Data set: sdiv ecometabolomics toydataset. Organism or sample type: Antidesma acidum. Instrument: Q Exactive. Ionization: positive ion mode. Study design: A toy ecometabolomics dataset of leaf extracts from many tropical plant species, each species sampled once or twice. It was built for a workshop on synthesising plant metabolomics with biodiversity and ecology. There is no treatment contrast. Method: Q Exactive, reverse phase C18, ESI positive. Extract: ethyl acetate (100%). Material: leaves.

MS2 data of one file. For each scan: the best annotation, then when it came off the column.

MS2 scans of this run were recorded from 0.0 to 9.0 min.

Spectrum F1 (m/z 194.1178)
194.1178 <100%> C11H16NO2+ (precursor);
135.1170 <14%> C10H15+ loss of CHNO2;
135.0443 <66%> C8H7O2+ loss of C3H9N;
107.0859 <2%>;
107.0492 <4%> C7H7O+ loss of C4H9NO;
93.0705 <4%> C7H9+;
58.0661 <20%> C3H8N+
Call: Ion formula C11H16NO2+; adduct and structure open. Retention 6.4 min.
Chance of each structure for C11H16NO2 [M]+: (4-carboxyphenyl)methyl-trimethylazanium, C[N+](C)(C)Cc1ccc(C(=O)O)cc1 0.30 | something else 0.70

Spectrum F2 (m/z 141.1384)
141.1385 <100%> C8H17N2+ (precursor);
124.1122 <28%> C8H14N+ loss of NH3;
112.0996 <3%>;
98.0968 <47%> C6H12N+ loss of C2H5N;
96.0812 <26%> C6H10N+ loss of C2H7N;
72.0815 <34%> C4H10N+ loss of C4H7N;
70.0659 <93%> C4H8N+ loss of C4H9N
Call: Ion C8H17N2+, likely [M+H]+ of C8H16N2; structure open. Retention 8.5 min.

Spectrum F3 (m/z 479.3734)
479.3747 <44%> C29H51O5+ (precursor);
129.0547 <88%> C6H9O3+;
127.0756 <100%> C7H11O2+;
101.0601 <39%> C5H9O2+;
85.1020 <56%> C6H13+;
83.0862 <26%> C6H11+;
81.0705 <32%> C6H9+;
71.0863 <79%> C5H11+;
69.0707 <26%> C5H9+;
57.0708 <71%> C4H9+
Call: Ion formula probably C29H51O5+. This ion alone may not settle the call. Retention 7.2 min.

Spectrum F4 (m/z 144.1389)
144.1389 <100%> C8H18NO+ (precursor);
116.1077 <2%> C6H14NO+ loss of C2H4;
102.1285 <1%> C6H16N+ loss of C2H2O;
100.1129 <17%> C6H14N+ loss of C2H4O;
98.0973 <8%> C6H12N+ loss of C2H6O;
86.0974 <3%> C5H12N+ loss of C3H6O;
74.0974 <7%> C4H12N+ loss of C4H6O;
72.0818 <17%> C4H10N+ loss of C4H8O;
58.0662 <4%> C3H8N+ loss of C5H10O;
57.0711 <1%>
Call: Ion C8H18NO+, likely [M+H]+ of C8H17NO; structure open. Retention 8.4 min.
Chance of each structure for C8H17NO [M+H]+: 3-(diethylamino)butan-2-one, CCN(CC)C(C)C(C)=O 0.26 | something else 0.74

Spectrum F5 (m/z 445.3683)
445.3682 <100%> C29H49O3+ (precursor);
427.3581 <60%> C29H47O2+ loss of H2O;
202.0992 <22%> C13H14O2+•;
167.0708 <23%> C9H11O3+;
165.0914 <72%> C10H13O2+;
139.0756 <22%> C8H11O2+;
83.0864 <31%> C6H11+;
71.0865 <31%> C5H11+;
69.0709 <52%> C5H9+;
57.0710 <27%> C4H9+
Call: Ion formula C29H49O3+; adduct and structure open. Class: Prenol lipids. Retention 7.5 min.

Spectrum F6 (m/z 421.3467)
421.3467 <71%> C30H45O+ (precursor);
217.1587 <100%> C15H21O+;
199.1474 <7%>;
191.1799 <7%> C14H23+;
175.1478 <18%> C13H19+;
173.1328 <40%> C13H17+;
159.1168 <9%> C12H15+;
133.1011 <8%> C10H13+;
121.1016 <12%> C9H13+;
95.0862 <12%> C7H11+
Call: Ion formula C30H45O+; adduct and structure open. Retention 7.3 min.

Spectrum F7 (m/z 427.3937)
427.3968 <39%> C30H51O+ (precursor);
205.1955 <25%> C15H25+;
123.1171 <24%> C9H15+;
121.1015 <23%> C9H13+;
109.1016 <100%> C8H13+;
107.0860 <34%> C8H11+;
95.0861 <67%> C7H11+;
85.0655 <60%> C5H9O+;
81.0706 <29%> C6H9+;
69.0706 <26%> C5H9+
Call: Ion C30H51O+, likely [M+H]+ of C30H50O; structure open. Class: Prenol lipids. Retention 7.4 min.
Chance of each structure for C30H50O [M+H]+: Friedelin, CC1C(=O)CCC2C1(C)CCC1C2(C)CCC2(C)C3CC(C)(C)CCC3(C)CCC12C 0.32 | Germanicol, CC1(C)C=C2C3CCC4C5(C)CCC(O)C(C)(C)C5CCC4(C)C3(C)CCC2(C)CC1 0.08 | CC1C(=O)CCC2C1(C)CCC1(C)C3(C)CCC4(C)CCC(C)(C)CC4C3CCC21C 0.05 | CC1CC(C)(C)CC2C1CCC1(C)C3CCC4(C)C(C)C(=O)CCC4C3(C)CCC21C 0.03 | something else 0.52

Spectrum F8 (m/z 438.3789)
421.3545 <11%> C23H49O6+ loss of NH3;
239.1490 <88%> C10H23O6+;
177.1125 <7%>;
151.0963 <6%> C6H15O4+;
133.0860 <47%>;
107.0705 <3%>;
89.0604 <100%>
Call: Ion C23H52NO6+, likely [M+NH4]+ of C23H48O6; structure open. Class: Organooxygen compounds. Retention 7.8 min.
Chance of each structure for C23H48O6 [M+NH4]+: 2-[2-[2-[2-(2-tridecoxyethoxy)ethoxy]ethoxy]ethoxy]ethanol, CCCCCCCCCCCCCOCCOCCOCCOCCOCCO 0.30 | something else 0.70

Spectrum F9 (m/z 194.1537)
194.1537 <100%> C12H20NO+ (precursor);
176.1433 <3%> C12H18N+ loss of H2O;
152.1430 <3%> C10H18N+ loss of C2H2O;
136.1119 <23%> C9H14N+ loss of C3H6O;
135.1166 <17%> C10H15+ loss of C2H5NO;
128.8300 <1%>;
107.0855 <1%> C8H11+ loss of C4H9NO;
93.0702 <4%> C7H9+;
60.0451 <5%> C2H6NO+;
58.0660 <1%> C3H8N+
Call: Ion C12H20NO+, likely [M+H]+ of C12H19NO; structure open. Retention 8.5 min.
Chance of each structure for C12H19NO [M+H]+: N-(1-adamantyl)acetamide, CC(=O)NC12CC3CC(CC(C3)C1)C2 0.06 | N-(4,7,7-trimethyl-3-bicyclo[4.1.0]hept-4-enyl)acetamide, CC(=O)NC1CC2C(C=C1C)C2(C)C 0.04 | something else 0.90

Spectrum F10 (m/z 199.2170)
128.1436 <100%> C8H18N+ loss of C4H9N;
128.1073 <33%>;
100.1126 <20%> C6H14N+ loss of C6H13N;
72.0817 <3%>
Call: Ion formula C12H27N2+; adduct and structure open. Class: Organonitrogen compounds. Retention 8.5 min.

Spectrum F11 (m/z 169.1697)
169.1705 <100%> C10H21N2+ (precursor);
167.1543 <2%>;
139.1232 <2%> C8H15N2+ loss of C2H6;
126.1283 <8%> C8H16N+ loss of C2H5N;
124.1127 <20%> C8H14N+ loss of C2H7N;
100.1129 <2%> C6H14N+ loss of C4H7N;
98.0972 <11%> C6H12N+ loss of C4H9N;
96.0817 <2%> C6H10N+ loss of C4H11N;
84.0818 <1%> C5H10N+ loss of C5H11N;
72.0818 <3%> C4H10N+ loss of C6H11N
Call: Ion C10H21N2+, likely [M+H]+ of C10H20N2; structure open. Retention 8.5 min.

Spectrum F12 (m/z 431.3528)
431.3522 <100%> C28H47O3+ (precursor);
207.1015 <12%> C12H15O3+;
193.0863 <13%> C11H13O3+;
167.0705 <79%> C9H11O3+;
165.0910 <8%> C10H13O2+;
165.0544 <12%> C9H9O3+;
151.0757 <24%> C9H11O2+;
137.0598 <12%> C8H9O2+;
71.0865 <13%> C5H11+;
57.0710 <13%> C4H9+
Call: Ion formula C28H47O3+; adduct and structure open. Retention 7.6 min.

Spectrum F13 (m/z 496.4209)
496.4188 <12%> C26H58NO7+ (precursor);
479.3922 <6%>;
283.1747 <81%> C12H27O7+;
177.1124 <6%>;
133.0858 <46%>;
92.0044 <11%>;
89.0603 <100%>
Call: Ion C26H58NO7+, likely [M+NH4]+ of C26H54O7; structure open. Class: Organooxygen compounds. Retention 6.6 min.
Chance of each structure for C26H54O7 [M+NH4]+: 3,6,9,12,15,18-Hexaoxadotriacontan-1-ol, CCCCCCCCCCCCCCOCCOCCOCCOCCOCCOCCO 0.30 | CCCCCCCCCCCCC(C)OCCOCCOCCOCCOCCOCCO (in silico) 0.07 | something else 0.63

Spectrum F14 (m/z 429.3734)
429.3735 <75%> C29H49O2+ (precursor);
205.1228 <10%> C13H17O2+;
191.1069 <14%> C12H15O2+;
177.0914 <10%> C11H13O2+;
165.0914 <100%> C10H13O2+;
163.1120 <12%> C11H15O+;
149.0965 <10%> C10H13O+;
85.1021 <6%> C6H13+;
71.0865 <11%> C5H11+;
57.0709 <11%> C4H9+
Call: Ion formula C29H49O2+; adduct and structure open. Class: Prenol lipids. Retention 7.5 min.

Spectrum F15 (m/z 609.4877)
609.4833 <7%> C40H65O4+ (precursor);
429.3720 <3%>;
427.3568 <7%> C29H47O2+;
217.1228 <9%> C14H17O2+;
203.1065 <4%>;
181.1219 <15%> C11H17O2+;
165.0909 <100%> C10H13O2+;
163.1119 <3%>;
125.0598 <3%>;
111.0444 <14%> C6H7O2+
Call: Ion formula C40H65O4+; adduct and structure open. Retention 7.8 min.
